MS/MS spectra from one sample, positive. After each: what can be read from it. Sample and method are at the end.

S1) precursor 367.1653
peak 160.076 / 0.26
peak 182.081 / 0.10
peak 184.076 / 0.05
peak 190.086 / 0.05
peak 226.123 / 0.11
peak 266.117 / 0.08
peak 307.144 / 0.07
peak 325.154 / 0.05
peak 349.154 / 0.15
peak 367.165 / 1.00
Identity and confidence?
Ion formula C21H23N2O4+; adduct and structure open. RT = 12.0 min

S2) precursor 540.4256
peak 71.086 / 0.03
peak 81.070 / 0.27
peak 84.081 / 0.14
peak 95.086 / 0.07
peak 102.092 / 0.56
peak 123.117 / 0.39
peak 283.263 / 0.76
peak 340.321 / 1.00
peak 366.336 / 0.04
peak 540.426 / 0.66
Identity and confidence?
Ion formula C31H58NO6+; adduct and structure open. RT = 11.4 min

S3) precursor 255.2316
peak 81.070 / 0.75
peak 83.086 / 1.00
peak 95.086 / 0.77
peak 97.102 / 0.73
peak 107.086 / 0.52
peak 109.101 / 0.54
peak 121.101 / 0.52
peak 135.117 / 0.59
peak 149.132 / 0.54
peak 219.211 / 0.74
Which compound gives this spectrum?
Ion formula C16H31O2+; adduct and structure open. Likely class: Fatty Acyls. RT = 12.2 min

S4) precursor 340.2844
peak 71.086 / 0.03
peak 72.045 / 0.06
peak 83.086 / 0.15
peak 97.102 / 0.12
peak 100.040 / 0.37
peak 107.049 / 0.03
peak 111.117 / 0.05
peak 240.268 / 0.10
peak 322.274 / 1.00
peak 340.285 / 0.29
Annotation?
Ion C20H38NO3+, likely [M+H]+ of C20H37NO3; structure open. Likely class: Fatty Acyls. RT = 11.6 min.
Chance of each structure for C20H37NO3 [M+H]+: CCCCCCC=CCCCCCCCCNC(=O)CCC(=O)O (in silico) (20%); none of these (80%)

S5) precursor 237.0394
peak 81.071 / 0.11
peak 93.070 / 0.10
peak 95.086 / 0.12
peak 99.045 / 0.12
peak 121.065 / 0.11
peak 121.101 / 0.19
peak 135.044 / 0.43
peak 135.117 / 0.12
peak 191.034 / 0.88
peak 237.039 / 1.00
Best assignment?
Ion C11H9O6+, likely [M+H]+ of C11H8O6; structure open. RT = 11.9 min.
Chance of each structure for C11H8O6 [M+H]+: 6-Methoxy-8-hydroxyisocoumarin-3-carboxylic acid, COc1cc(O)c2c(=O)oc(C(=O)O)cc2c1 (21%); none of these (79%)

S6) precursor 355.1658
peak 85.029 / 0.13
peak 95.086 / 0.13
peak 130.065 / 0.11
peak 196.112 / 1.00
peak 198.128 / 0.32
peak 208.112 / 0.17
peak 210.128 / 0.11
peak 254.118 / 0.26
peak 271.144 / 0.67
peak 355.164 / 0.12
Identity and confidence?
Ion C20H23N2O4+, likely [M+H]+ of C20H22N2O4; structure open. RT = 11.4 min

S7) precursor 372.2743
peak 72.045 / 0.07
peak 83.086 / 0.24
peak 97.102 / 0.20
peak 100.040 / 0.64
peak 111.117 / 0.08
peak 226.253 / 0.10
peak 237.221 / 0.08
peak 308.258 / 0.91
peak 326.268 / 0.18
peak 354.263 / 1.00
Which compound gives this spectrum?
Ion C20H38NO5+, likely [M+H]+ of C20H37NO5; structure open. RT = 11.5 min.
Chance of each structure for C20H37NO5 [M+H]+: CCCCCCCCCCCCCCC(NC(=O)CCC(=O)O)C(=O)O (in silico) (18%); none of these (82%)

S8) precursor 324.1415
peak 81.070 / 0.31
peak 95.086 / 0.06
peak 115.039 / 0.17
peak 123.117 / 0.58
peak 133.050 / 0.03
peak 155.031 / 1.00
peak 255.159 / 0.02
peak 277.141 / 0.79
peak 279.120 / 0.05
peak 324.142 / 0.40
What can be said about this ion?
Ion C14H23NNaO6+, likely [M+Na]+ of C14H23NO6; structure open. RT = 11.3 min

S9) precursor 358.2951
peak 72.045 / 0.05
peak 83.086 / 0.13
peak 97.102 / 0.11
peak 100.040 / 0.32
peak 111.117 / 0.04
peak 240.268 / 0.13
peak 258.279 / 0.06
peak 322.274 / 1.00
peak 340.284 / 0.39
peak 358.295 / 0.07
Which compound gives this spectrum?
Ion formula C20H40NO4+; adduct and structure open. Likely class: Fatty Acyls. RT = 11.9 min

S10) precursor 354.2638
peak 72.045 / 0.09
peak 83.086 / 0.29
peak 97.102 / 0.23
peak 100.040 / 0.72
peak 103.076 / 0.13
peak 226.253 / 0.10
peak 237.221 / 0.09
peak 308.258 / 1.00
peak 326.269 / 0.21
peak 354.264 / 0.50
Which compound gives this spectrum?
Ion formula C20H36NO4+; adduct and structure open. RT = 11.5 min

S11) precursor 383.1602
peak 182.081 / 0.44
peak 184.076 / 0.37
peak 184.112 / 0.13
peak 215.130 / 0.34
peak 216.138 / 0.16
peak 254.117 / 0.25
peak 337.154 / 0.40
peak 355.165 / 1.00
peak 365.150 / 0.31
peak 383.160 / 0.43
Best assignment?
Formula only (level 4): C21H22N2O5, [M+H]+. RT = 11.7 min

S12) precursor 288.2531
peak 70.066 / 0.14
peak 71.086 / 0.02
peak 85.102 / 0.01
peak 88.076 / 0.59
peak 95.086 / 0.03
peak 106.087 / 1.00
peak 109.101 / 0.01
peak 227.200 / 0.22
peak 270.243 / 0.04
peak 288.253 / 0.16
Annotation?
Neutral formula C16H33NO3 ([M+H]+); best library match Lauryl diethanolamide, SMILES C(=O)(CCCCCCCCCCC)N(CCO)CCO. Branching and double-bond position are not determined by this spectrum. Compound class: Lipids and lipid-like molecules / Fatty Acyls. RT = 11.5 min

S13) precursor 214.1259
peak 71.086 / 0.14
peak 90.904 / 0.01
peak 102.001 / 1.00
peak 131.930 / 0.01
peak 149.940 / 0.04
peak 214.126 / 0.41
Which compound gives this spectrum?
[M+H]+ of C11H19NOS: Octhilinone, CCCCCCCCn1sccc1=O. RT = 11.5 min.
Chance of each structure for C11H19NOS [M+H]+: Octhilinone, CCCCCCCCn1sccc1=O (92%); 2-octoxy-1,3-thiazole, CCCCCCCCOc1nccs1 (3%); none of these (5%)

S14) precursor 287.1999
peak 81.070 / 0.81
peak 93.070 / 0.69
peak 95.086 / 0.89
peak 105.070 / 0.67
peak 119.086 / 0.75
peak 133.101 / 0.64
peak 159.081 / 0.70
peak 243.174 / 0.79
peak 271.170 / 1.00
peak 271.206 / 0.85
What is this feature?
Ion formula C19H27O2+; adduct and structure open. RT = 11.7 min

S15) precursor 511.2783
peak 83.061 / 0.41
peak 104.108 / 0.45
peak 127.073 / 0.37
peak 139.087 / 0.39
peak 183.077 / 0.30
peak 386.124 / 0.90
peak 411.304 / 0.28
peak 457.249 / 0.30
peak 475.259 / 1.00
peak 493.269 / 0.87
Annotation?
Ion C29H39N2O6+, likely [M+H]+ of C29H38N2O6; structure open. RT = 11.9 min

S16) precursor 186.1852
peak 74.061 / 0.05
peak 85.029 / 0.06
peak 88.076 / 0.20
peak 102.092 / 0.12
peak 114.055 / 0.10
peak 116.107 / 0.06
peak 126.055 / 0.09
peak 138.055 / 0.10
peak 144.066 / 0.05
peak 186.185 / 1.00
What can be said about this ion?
Ion C11H24NO+, likely [M+H]+ of C11H23NO; structure open. RT = 11.7 min.
Chance of each structure for C11H23NO [M+H]+: undecanamide, CCCCCCCCCCC(N)=O (49%); none of these (51%)

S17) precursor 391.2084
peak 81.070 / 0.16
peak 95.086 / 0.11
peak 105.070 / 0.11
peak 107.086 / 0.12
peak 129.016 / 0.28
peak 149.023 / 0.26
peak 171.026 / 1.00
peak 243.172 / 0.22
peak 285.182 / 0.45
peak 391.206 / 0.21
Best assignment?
Ion C20H32NaO6+, likely [M+Na]+ of C20H32O6; structure open. Likely class: Prenol lipids. RT = 11.7 min

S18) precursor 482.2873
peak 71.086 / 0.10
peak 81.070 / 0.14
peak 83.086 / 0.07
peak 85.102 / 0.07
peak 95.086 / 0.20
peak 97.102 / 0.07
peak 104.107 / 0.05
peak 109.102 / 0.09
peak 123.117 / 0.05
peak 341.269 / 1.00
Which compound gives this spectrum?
Ion formula C22H45NO8P+; adduct and structure open. RT = 12.4 min

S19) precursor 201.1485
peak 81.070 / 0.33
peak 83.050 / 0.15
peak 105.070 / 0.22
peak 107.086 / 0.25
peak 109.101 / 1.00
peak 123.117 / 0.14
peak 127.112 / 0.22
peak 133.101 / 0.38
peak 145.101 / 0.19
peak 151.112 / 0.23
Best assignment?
Ion C11H21O3+, likely [M+H]+ of C11H20O3; structure open. RT = 11.5 min

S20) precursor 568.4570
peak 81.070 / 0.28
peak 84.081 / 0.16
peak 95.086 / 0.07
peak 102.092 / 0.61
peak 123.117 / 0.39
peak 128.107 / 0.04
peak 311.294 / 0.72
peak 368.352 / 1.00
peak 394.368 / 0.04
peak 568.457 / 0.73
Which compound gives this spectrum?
Ion formula C33H62NO6+; adduct and structure open. Likely class: Fatty Acyls. RT = 12.0 min

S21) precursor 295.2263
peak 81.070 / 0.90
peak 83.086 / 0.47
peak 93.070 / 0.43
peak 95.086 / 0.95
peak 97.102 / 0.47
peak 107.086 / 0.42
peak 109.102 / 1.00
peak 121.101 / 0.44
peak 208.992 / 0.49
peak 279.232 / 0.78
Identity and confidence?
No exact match. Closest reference: FA 18:2;O ([M+H]+ 297.2424), shifted by -2.0157 (-H2). (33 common, 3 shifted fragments) That gives C18H30O3 ([M+H]+). The scaffold is a hypothesis. RT = 12.2 min

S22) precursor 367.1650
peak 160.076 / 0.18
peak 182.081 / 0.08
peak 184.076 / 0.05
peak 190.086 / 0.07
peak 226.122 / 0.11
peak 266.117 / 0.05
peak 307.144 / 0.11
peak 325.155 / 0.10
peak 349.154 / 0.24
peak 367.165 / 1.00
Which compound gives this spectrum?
Ion C21H23N2O4+, likely [M+H]+ of C21H22N2O4; structure open. RT = 11.6 min.
Chance of each structure for C21H22N2O4 [M+H]+: Speradine a, CC(=O)C1=C(O)C2C3C4C(=O)N(C)c5cccc(c54)CC3C(C)(C)N2C1=O (23%); none of these (77%)

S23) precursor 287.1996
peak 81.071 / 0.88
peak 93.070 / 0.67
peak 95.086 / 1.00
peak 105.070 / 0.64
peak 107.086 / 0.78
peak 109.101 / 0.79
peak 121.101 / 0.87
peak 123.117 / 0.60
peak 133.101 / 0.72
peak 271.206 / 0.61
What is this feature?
Ion formula C19H27O2+; adduct and structure open. RT = 12.3 min

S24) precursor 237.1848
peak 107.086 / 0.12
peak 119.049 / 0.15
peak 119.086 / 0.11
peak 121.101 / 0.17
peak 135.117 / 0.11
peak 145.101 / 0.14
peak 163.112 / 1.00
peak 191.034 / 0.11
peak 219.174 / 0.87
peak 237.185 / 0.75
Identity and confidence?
Ion formula C15H25O2+; adduct and structure open. RT = 11.7 min

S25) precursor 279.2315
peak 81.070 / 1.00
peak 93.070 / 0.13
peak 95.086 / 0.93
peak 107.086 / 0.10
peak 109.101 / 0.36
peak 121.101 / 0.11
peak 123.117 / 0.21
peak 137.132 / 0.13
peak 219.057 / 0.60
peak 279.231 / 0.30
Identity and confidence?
Ion formula C18H31O2+; adduct and structure open. RT = 12.2 min

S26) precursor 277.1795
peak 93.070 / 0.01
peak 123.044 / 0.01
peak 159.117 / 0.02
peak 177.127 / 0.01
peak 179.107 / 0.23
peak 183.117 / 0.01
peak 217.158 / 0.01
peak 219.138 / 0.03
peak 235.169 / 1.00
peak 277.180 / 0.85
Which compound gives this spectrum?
Ion formula C17H25O3+; adduct and structure open. RT = 12.3 min

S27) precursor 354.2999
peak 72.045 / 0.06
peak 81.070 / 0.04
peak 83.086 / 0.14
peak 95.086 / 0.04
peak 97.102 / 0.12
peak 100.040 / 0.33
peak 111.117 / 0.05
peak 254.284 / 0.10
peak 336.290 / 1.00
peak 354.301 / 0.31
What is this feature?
Ion C21H40NO3+, likely [M+H]+ of C21H39NO3; structure open. Likely class: Fatty Acyls. RT = 12.1 min.
Chance of each structure for C21H39NO3 [M+H]+: CCCCCCCCC=CCCCCCCCNC(=O)CCC(=O)O (in silico) (20%); none of these (80%)

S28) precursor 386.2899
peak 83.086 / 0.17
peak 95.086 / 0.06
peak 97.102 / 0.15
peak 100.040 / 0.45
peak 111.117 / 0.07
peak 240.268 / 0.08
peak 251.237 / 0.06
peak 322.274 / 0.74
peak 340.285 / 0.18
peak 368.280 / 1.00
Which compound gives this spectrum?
Ion C21H40NO5+, likely [M+H]+ of C21H39NO5; structure open. RT = 12.0 min

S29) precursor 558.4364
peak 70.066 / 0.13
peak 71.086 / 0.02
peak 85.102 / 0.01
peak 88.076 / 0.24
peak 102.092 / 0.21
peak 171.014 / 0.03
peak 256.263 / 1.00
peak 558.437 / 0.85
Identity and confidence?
Level 4: C31H60NO7+. RT = 12.2 min

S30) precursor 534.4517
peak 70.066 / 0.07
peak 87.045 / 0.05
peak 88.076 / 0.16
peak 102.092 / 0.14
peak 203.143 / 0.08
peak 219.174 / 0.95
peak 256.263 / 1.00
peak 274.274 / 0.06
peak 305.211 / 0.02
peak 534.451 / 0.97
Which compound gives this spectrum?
Ion formula probably C33H60NO4+. RT = 11.3 min

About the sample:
Study organism: Streptomyces
MS platform: Q Exactive
Extract: methanol
Data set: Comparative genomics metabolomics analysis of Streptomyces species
Keywords: Clavulanic acid, Streptomyces, Microbial metabolomics
MassIVE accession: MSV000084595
